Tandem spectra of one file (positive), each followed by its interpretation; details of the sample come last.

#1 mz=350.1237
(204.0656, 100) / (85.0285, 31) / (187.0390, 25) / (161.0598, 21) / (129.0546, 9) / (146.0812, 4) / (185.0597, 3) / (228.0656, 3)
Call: Ion C17H20NO7+, likely [M+H]+ of C17H19NO7; structure open. Likely class: Organooxygen compounds. Confidence 0.99. Elutes at 137 s.

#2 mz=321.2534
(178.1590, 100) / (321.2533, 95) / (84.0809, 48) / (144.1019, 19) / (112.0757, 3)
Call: Main product ions: 178.1590 C12H20N+, 144.1019 C7H14NO2+, 84.0809 C5H10N+. The ion is C19H33N2O2+. Likely class: Carboxylic acids and derivatives. Confidence 0.99. Elutes at 137 s.

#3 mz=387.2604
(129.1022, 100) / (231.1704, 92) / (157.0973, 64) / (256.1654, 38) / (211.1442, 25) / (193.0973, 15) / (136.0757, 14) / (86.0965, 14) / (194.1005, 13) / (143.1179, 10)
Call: Ion C18H35N4O5+, likely [M+H]+ of C18H34N4O5; structure open. Likely class: Polypeptides. Confidence 0.98. Elutes at 138 s.
Chance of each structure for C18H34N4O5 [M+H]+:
- CC(C)CC(NC(=O)C(NC(=O)C(NC(=O)CN)C(C)C)C(C)C)C(=O)O (in silico): 0.09
- CCC(C)C(NC(=O)C(NC(=O)C(NC(=O)CN)C(C)C)C(C)C)C(=O)O (in silico): 0.06
- something else: 0.85

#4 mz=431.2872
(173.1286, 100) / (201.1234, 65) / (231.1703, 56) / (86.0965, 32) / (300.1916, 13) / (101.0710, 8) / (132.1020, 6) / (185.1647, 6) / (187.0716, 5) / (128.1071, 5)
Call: Ion C20H39N4O6+, likely [M+H]+ of C20H38N4O6; structure open. Confidence 0.97. Elutes at 139 s.
Chance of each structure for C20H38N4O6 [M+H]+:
- CC(C)CC(NC(=O)C(NC(=O)C(NC(=O)C(N)C(C)O)C(C)C)C(C)C)C(=O)O (in silico): 0.08
- CCC(C)C(NC(=O)C(NC(=O)C(NC(=O)C(N)C(C)O)C(C)C)C(C)C)C(=O)O (in silico): 0.06
- something else: 0.86

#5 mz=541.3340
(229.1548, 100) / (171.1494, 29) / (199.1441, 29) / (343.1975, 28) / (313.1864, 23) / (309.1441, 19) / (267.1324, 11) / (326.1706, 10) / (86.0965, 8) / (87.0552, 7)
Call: Ion C25H45N6O7+, likely [M+H]+ of C25H44N6O7; structure open. Confidence 0.98. Elutes at 139 s.

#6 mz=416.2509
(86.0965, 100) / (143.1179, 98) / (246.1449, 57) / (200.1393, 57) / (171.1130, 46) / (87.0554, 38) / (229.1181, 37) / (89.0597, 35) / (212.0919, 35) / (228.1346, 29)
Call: Fragment formulas: 246.1449 C10H20N3O4+, 200.1393 C9H18N3O2+, 171.1130 C8H15N2O2+, 143.1179 C7H15N2O+, 87.0554 C3H7N2O+, 86.0965 C5H12N+. Ion C18H34N5O6+, likely [M+H]+ of C18H33N5O6; structure open. Likely class: Polypeptides. Confidence 0.96. Elutes at 140 s.

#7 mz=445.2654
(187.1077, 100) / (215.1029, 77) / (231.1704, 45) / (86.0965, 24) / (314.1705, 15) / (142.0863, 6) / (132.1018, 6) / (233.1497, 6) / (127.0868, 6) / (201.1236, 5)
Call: Ion C20H37N4O7+, likely [M+H]+ of C20H36N4O7; structure open. Likely class: Polypeptides. Confidence 0.98. Elutes at 141 s.

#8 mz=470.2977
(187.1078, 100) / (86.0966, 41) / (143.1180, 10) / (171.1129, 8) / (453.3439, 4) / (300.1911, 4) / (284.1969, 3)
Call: Peaks explained: 187.1078 C8H15N2O3+, 143.1180 C7H15N2O+, 86.0966 C5H12N+. Ion C22H40N5O6+, likely [M+H]+ of C22H39N5O6; structure open. Likely class: Polypeptides. Confidence 0.95. Elutes at 141 s.
Chance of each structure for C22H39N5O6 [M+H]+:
- CCC(C)C(NC(=O)CNC(=O)C(N)CC(C)C)C(=O)N1CCCC1C(=O)NC(C)C(=O)O (in silico): 0.07
- CC(C)CC(NC(=O)CN)C(=O)NC(CC(C)C)C(=O)N1CCCC1C(=O)NC(C)C(=O)O (in silico): 0.03
- something else: 0.90

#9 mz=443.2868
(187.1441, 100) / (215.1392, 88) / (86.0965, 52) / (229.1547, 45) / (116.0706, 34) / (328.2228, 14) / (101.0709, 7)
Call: Peaks explained: 215.1392 C10H19N2O3+, 187.1441 C9H19N2O2+, 86.0965 C5H12N+. Ion C21H39N4O6+, likely [M+H]+ of C21H38N4O6; structure open. Confidence 0.93. Elutes at 143 s.

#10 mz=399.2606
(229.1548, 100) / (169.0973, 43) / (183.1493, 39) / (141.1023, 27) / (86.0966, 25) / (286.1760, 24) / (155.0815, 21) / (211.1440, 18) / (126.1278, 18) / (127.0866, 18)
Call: Ion C19H35N4O5+, likely [M+H]+ of C19H34N4O5; structure open. Likely class: Polypeptides. Confidence 0.95. Elutes at 143 s.

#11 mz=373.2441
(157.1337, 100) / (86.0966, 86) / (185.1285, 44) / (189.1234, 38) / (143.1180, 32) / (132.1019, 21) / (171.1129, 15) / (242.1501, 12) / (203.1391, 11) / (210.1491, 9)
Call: Peaks explained: 189.1234 C8H17N2O3+, 185.1285 C9H17N2O2+, 157.1337 C8H17N2O+, 86.0966 C5H12N+. Ion C17H33N4O5+, likely [M+H]+ of C17H32N4O5; structure open. Likely class: Polypeptides. Confidence 0.97. Elutes at 144 s.

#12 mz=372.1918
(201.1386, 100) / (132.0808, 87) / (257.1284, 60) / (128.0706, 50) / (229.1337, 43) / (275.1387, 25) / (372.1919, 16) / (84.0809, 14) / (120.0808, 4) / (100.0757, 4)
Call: Ion C20H26N3O4+, likely [M+H]+ of C20H25N3O4; structure open. Likely class: Carboxylic acids and derivatives. Confidence 0.97. Elutes at 145 s.

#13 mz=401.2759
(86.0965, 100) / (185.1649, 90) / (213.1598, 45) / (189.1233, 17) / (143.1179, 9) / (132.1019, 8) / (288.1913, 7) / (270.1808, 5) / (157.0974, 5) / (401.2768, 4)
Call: Ion C19H37N4O5+, likely [M+H]+ of C19H36N4O5; structure open. Likely class: Polypeptides. Confidence 0.95. Elutes at 145 s.

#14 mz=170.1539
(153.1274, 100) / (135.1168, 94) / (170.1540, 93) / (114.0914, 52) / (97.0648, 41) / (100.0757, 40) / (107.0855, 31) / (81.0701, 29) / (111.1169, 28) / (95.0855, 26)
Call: Peaks explained: 153.1274 C10H17O+, 135.1168 C10H15+, 114.0914 C6H12NO+, 97.0648 C6H9O+. The ion is C10H20NO+. Confidence 1.00. Elutes at 146 s.

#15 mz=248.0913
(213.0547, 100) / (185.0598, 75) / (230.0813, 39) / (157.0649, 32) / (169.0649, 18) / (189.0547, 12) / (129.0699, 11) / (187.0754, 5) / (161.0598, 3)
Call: The ion is C13H14NO4+. Confidence 0.98. Elutes at 146 s.

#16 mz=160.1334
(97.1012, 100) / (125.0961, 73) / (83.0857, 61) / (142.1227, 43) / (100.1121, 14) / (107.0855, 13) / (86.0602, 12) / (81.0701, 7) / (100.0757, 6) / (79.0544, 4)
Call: Fragment formulas: 142.1227 C8H16NO+, 125.0961 C8H13O+, 107.0855 C8H11+, 100.1121 C6H14N+, 97.1012 C7H13+, 83.0857 C6H11+. The ion is C8H18NO2+. Confidence 1.00. Elutes at 148 s.

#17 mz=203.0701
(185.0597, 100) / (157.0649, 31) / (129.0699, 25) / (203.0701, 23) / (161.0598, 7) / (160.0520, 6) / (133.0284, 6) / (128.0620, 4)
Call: Ion C12H11O3+, likely [M+H]+ of C12H10O3; structure open. Confidence 0.85. Elutes at 148 s.

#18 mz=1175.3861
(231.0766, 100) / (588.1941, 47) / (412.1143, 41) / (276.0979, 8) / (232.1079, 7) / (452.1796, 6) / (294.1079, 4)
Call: Unknown. Elutes at 148 s.

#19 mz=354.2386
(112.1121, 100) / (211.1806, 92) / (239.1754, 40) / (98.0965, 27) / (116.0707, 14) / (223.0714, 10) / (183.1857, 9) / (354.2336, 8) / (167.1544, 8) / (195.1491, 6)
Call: Ion C18H32N3O4+, likely [M+H]+ of C18H31N3O4; structure open. Confidence 0.96. Elutes at 149 s.

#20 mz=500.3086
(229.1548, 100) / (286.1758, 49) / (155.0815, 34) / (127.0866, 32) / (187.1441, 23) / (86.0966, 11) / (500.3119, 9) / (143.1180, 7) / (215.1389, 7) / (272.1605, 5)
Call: Ion C23H42N5O7+, likely [M+H]+ of C23H41N5O7; structure open. Likely class: Polypeptides. Confidence 0.96. Elutes at 149 s.

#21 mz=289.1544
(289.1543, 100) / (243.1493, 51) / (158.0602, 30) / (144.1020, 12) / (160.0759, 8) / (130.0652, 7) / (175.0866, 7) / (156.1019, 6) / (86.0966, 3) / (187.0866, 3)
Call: Ion C16H21N2O3+, likely [M+H]+ of C16H20N2O3; structure open. Likely class: Carboxylic acids and derivatives. Confidence 0.82. Elutes at 150 s.

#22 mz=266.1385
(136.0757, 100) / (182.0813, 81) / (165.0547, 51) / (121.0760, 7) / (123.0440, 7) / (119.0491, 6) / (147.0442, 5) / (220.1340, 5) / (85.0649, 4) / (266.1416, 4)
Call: The ion is C14H20NO4+. Likely class: Carboxylic acids and derivatives. Confidence 1.00. Elutes at 154 s.

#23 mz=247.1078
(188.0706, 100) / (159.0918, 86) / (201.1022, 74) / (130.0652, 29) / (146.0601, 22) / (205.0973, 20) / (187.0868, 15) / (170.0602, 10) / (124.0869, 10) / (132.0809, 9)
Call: Main product ions: 205.0973 C11H13N2O2+, 201.1022 C12H13N2O+, 188.0706 C11H10NO2+, 159.0918 C10H11N2+, 146.0601 C9H8NO+, 130.0652 C9H8N+. C13H14N2O3, seen as [M+H]+. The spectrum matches N-Acetyltryptophan, CC(=O)NC(Cc1c[nH]c2ccccc12)C(=O)O (MSI level 2). (Organic acids and derivatives > Carboxylic acids and derivatives). Elutes at 154 s.

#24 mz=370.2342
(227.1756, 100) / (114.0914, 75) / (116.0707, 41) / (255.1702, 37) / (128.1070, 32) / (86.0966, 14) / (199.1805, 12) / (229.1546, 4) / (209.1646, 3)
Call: Ion C18H32N3O5+, likely [M+H]+ of C18H31N3O5; structure open. Likely class: Carboxylic acids and derivatives. Confidence 0.96. Elutes at 156 s.

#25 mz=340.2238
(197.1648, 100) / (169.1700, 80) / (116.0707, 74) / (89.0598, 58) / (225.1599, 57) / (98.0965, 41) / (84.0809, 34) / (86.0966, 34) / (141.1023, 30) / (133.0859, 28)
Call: Main product ions: 225.1599 C12H21N2O2+, 197.1648 C11H21N2O+, 169.1700 C10H21N2+, 116.0707 C5H10NO2+. Ion C17H30N3O4+, likely [M+H]+ of C17H29N3O4; structure open. Likely class: Carboxylic acids and derivatives. Confidence 0.93. Elutes at 156 s.

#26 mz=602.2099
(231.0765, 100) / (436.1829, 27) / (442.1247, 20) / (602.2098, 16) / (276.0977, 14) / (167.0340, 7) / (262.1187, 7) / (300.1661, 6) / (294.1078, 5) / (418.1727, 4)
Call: Not annotated. Elutes at 156 s.

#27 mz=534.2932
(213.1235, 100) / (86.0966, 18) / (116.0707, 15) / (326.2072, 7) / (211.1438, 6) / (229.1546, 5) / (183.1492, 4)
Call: Ion C26H40N5O7+, likely [M+H]+ of C26H39N5O7; structure open. Confidence 0.94. Elutes at 158 s.

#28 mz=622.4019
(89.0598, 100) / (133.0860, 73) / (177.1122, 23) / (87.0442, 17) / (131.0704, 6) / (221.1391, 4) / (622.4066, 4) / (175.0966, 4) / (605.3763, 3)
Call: Assigned ions: 177.1122 C8H17O4+, 133.0860 C6H13O3+, 89.0598 C4H9O2+. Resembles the [M+NH4]+ spectrum of dodecaethylene glycol (OCCOCCOCCOCCOCCOCCOCCOCCOCCOCCOCCOCCO, m/z 564.3590); the precursor differs by +C3H6O. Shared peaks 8, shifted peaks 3. Ion C27H60NO14+, neutral C27H56O14. The formula is firmer than the structure. Elutes at 159 s.

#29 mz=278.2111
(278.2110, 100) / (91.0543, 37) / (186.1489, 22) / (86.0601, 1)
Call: Ion C17H28NO2+, likely [M]+ of C17H28NO2; structure open. Confidence 0.91. Elutes at 159 s.
Chance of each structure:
- C[N+](C)(CCCCCCCC(=O)O)Cc1ccccc1 as [M]+ (in silico): 0.18
- 10-(benzylamino)decanoic acid, O=C(O)CCCCCCCCCNCc1ccccc1 as [M+H]+: 0.04
- something else: 0.78

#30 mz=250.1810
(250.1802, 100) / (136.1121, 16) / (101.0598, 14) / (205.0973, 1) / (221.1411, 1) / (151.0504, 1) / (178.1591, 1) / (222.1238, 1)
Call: The ion is C15H24NO2+. Confidence 0.99. Elutes at 161 s.

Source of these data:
Species: Amycolatopsis
MS platform: Q-Exactive
Study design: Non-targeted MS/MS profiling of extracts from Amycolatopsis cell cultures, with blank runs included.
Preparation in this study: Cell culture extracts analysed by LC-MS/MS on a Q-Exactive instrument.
Material: cell culture extract
Method: Q-Exactive LC-MS/MS
Data set: Amycolatopsis Extracts
Keywords: Amycolatopsis, LC-MS/MS, extracts
